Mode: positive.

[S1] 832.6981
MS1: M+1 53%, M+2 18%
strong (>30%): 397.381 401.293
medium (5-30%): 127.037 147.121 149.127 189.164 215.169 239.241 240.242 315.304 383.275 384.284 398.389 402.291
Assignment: Ion formula C51H94NO7+; adduct and structure open. Class: Steroids and steroid derivatives. (p = 1.00). Retention 373 s. CE 20.
Peak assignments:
  189.164 C14H21+
  315.304 C23H39+
  397.381 C29H49+

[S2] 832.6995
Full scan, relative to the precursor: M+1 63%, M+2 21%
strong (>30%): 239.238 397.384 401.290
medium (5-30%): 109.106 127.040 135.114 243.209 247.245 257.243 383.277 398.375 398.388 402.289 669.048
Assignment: Tentative: Sitoindoside I (C51H90O7, [M+NH4]+), CCCCCCCCCCCCCCCC(=O)OCC1OC(OC2CCC3(C)C(=CCC4C3CCC3(C)C(C(C)CCC(CC)C(C)C)CCC43)C2)C(O)C(O)C1O, or a close isomer. The spectrum does not place double bonds or branches. Retention 370 s. CE 20.
Peak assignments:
  127.040 C6H7O3+
  239.238 C16H31O+
  243.209 C18H27+
  397.384 C29H49+
  401.290 C22H41O6+
  402.289 C21H40NO6+

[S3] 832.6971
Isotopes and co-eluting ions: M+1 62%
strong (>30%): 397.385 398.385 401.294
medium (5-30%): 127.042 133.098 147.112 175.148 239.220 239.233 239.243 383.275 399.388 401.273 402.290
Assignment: Ion formula C51H94NO7+; adduct and structure open. (p = 1.00). Retention 369 s. CE 20.
Peak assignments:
  175.148 C13H19+
  397.385 C29H49+

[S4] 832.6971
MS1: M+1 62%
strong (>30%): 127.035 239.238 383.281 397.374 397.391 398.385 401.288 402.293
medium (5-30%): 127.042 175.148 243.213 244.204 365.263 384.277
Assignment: Ion formula C51H94NO7+; adduct and structure open. (p = 0.99). Retention 369 s. CE 20.
Peak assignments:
  175.148 C13H19+
  239.238 C16H31O+
  243.213 C18H27+
  244.204 C17H26N+
  383.281 C22H39O5+
  384.277 C21H38NO5+

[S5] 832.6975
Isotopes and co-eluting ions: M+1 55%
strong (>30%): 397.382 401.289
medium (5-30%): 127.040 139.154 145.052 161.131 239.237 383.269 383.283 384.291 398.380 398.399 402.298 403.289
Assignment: Ion formula C51H94NO7+; adduct and structure open. (p = 1.00). Retention 371 s. CE 20.
Peak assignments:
  127.040 C6H7O3+
  161.131 C12H17+
  239.237 C16H31O+
  384.291 C25H38NO2+
  397.382 C29H49+
  398.380 C28H48N+
  398.399 C25H52NO2+
  401.289 C22H41O6+
  402.298 C25H40NO3+

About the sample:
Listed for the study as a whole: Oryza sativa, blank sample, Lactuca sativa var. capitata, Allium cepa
Mass spectrometer: Waters Xevo G2 Q-Tof
Sample metadata: tissue: fruit storage parenchyma(fruit flesh); organism: Citrullus lanatus subsp. Vulgaris
Project: Food lipidomics for 155 agricultural plant products
